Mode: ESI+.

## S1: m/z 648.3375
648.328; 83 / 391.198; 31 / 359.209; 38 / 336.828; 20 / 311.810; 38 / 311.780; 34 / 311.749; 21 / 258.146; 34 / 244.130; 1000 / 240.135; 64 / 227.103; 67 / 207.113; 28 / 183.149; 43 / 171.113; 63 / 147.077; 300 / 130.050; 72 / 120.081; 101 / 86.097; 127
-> Likely formula C30H45N7O9 ([M+H]+, ion C30H46N7O9+). Class: Polypeptides. Estimated probability 0.96. Retention 4.3 min.
Annotated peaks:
- 86.097 C5H12N+
- 120.081 C8H10N+
- 130.050 C5H8NO3+
- 147.077 C5H11N2O3+
- 171.113 C8H15N2O2+
- 183.149 C10H19N2O+
- 227.103 C10H15N2O4+
- 240.135 C11H18N3O3+
- 244.130 C10H18N3O4+
Structure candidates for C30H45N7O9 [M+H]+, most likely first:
- CC(C)CC(N)C(=O)NCC(=O)NC(CO)C(=O)NC(Cc1ccccc1)C(=O)N1CCCC1C(=O)NC(CCC(N)=O)C(=O)O (in silico): 0.15
- none of these: 0.85

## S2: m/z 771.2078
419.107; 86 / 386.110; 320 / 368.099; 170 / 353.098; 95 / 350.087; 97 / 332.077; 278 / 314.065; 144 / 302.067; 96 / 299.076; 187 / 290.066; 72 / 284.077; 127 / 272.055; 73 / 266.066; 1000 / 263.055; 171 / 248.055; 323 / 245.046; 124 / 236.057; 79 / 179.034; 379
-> Unknown. Retention 4.2 min.

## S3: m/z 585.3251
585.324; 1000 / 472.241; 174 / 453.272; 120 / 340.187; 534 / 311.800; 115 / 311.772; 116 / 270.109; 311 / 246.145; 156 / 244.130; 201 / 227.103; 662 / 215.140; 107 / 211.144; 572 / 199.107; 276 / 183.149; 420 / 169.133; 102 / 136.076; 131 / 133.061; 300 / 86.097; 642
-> Likely formula C26H44N6O9 ([M+H]+, ion C26H45N6O9+). Estimated probability 0.96. Retention 4.3 min.
Annotated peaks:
- 86.097 C5H12N+
- 133.061 C4H9N2O3+
- 136.076 C8H10NO+
- 169.133 C9H17N2O+
- 183.149 C10H19N2O+
- 199.107 C9H15N2O3+
- 211.144 C11H19N2O2+
- 215.140 C10H19N2O3+
- 227.103 C10H15N2O4+
- 244.130 C10H18N3O4+
- 246.145 C10H20N3O4+
- 270.109 C11H16N3O5+
- 340.187 C16H26N3O5+
- 453.272 C22H37N4O6+
- 472.241 C20H34N5O8+
- 585.324 precursor

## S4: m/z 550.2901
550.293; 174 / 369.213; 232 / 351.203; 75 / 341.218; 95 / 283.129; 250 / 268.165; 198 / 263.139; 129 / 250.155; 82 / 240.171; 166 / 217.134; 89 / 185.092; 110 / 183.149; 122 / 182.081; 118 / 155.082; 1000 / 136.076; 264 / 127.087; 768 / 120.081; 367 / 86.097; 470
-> Likely formula C26H39N5O8 ([M+H]+, ion C26H40N5O8+). Class: Polypeptides. Estimated probability 0.97. Retention 4.2 min.
Annotated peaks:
- 86.097 C5H12N+
- 120.081 C8H10N+
- 127.087 C6H11N2O+
- 136.076 C8H10NO+
- 155.082 C7H11N2O2+
- 182.081 C9H12NO3+
- 183.149 C10H19N2O+
- 185.092 C8H13N2O3+
- 217.134 C13H17N2O+
- 240.171 C12H22N3O2+
- 250.155 C13H20N3O2+
- 263.139 C14H19N2O3+
- 268.165 C13H22N3O3+
- 283.129 C13H19N2O5+
- 369.213 C17H29N4O5+
- 550.293 precursor

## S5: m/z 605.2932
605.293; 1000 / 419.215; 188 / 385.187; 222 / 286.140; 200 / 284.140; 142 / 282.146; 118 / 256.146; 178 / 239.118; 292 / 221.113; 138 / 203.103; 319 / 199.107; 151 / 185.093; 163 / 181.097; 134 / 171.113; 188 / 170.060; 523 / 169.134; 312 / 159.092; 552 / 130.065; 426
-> Likely formula C28H40N6O9 ([M+H]+, ion C28H41N6O9+). Class: Polypeptides. Estimated probability 0.91. Retention 4.2 min.
Annotated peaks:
- 130.065 C9H8N+
- 159.092 C10H11N2+
- 169.134 C9H17N2O+
- 170.060 C11H8NO+
- 171.113 C8H15N2O2+
- 181.097 C9H13N2O2+
- 185.093 C8H13N2O3+
- 199.107 C9H15N2O3+
- 203.103 C8H15N2O4+
- 221.113 C8H17N2O5+
- 239.118 C15H15N2O+
- 256.146 C17H20O2+•
- 282.146 C13H20N3O4+
- 284.140 C16H18N3O2+
- 286.140 C12H20N3O5+
- 419.215 C17H31N4O8+
- 605.293 precursor
Structure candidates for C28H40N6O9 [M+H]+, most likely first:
- CC(O)C(NC(=O)C(NC(=O)C(NC(=O)C1CCCN1C(=O)C(N)Cc1c[nH]c2ccccc12)C(C)O)C(C)O)C(=O)O (in silico): 0.21
- none of these: 0.79

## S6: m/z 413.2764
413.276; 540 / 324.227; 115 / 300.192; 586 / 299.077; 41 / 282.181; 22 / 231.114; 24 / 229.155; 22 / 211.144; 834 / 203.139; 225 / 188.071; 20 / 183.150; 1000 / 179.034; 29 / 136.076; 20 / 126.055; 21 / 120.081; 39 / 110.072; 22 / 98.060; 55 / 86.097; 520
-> Likely formula C20H36N4O5 ([M+H]+, ion C20H37N4O5+). Class: Polypeptides. Estimated probability 1.00. Retention 4.2 min.
Annotated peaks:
- 86.097 C5H12N+
- 98.060 C5H8NO+
- 183.150 C10H19N2O+
- 203.139 C9H19N2O3+
- 211.144 C11H19N2O2+
- 300.192 C14H26N3O4+
- 324.227 C17H30N3O3+ (C3H7NO2 lost)
- 413.276 precursor

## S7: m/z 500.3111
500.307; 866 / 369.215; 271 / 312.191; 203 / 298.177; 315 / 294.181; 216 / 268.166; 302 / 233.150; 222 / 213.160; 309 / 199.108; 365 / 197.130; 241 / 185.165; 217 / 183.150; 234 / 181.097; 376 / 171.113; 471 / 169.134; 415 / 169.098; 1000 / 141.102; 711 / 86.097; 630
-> Likely formula C23H41N5O7 ([M+H]+, ion C23H42N5O7+). Class: Polypeptides. Estimated probability 0.92. Retention 4.2 min.
Annotated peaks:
- 86.097 C5H12N+
- 141.102 C7H13N2O+
- 169.098 C8H13N2O2+
- 169.134 C9H17N2O+
- 171.113 C8H15N2O2+
- 181.097 C9H13N2O2+
- 183.150 C10H19N2O+
- 185.165 C10H21N2O+
- 197.130 C10H17N2O2+
- 199.108 C9H15N2O3+
- 213.160 C11H21N2O2+
- 233.150 C10H21N2O4+
- 268.166 C13H22N3O3+
- 294.181 C15H24N3O3+
- 298.177 C14H24N3O4+
- 312.191 C15H26N3O4+
- 500.307 precursor

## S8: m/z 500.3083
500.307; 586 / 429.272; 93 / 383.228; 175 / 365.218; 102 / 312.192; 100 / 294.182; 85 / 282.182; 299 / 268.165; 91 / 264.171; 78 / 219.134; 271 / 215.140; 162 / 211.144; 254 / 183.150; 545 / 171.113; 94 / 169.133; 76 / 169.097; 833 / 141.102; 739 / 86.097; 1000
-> Likely formula C23H41N5O7 ([M+H]+, ion C23H42N5O7+). Class: Polypeptides. Estimated probability 0.98. Retention 4.2 min.
Annotated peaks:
- 86.097 C5H12N+
- 141.102 C7H13N2O+
- 169.097 C8H13N2O2+
- 169.133 C9H17N2O+
- 171.113 C8H15N2O2+
- 183.150 C10H19N2O+
- 211.144 C11H19N2O2+
- 215.140 C10H19N2O3+
- 219.134 C9H19N2O4+
- 264.171 C14H22N3O2+
- 268.165 C13H22N3O3+
- 282.182 C14H24N3O3+
- 294.182 C15H24N3O3+
- 312.192 C15H26N3O4+
- 365.218 C18H29N4O4+
- 429.272 C20H37N4O6+ (C3H5NO lost)
- 500.307 precursor

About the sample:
Species: Escherichia coli
Instrument: Q Exactive
Study design: Benchmarking of a chelomics approach (post-column metal infusion to detect metal-binding compounds) against native metabolomics. Tested on E. coli Nissle culture extracts with domoic acid and on purified siderophore and domoic acid standards.
Material: culture extract
Strain: Nissle
Treatment: domoic acid
Method: chelomics
Dataset: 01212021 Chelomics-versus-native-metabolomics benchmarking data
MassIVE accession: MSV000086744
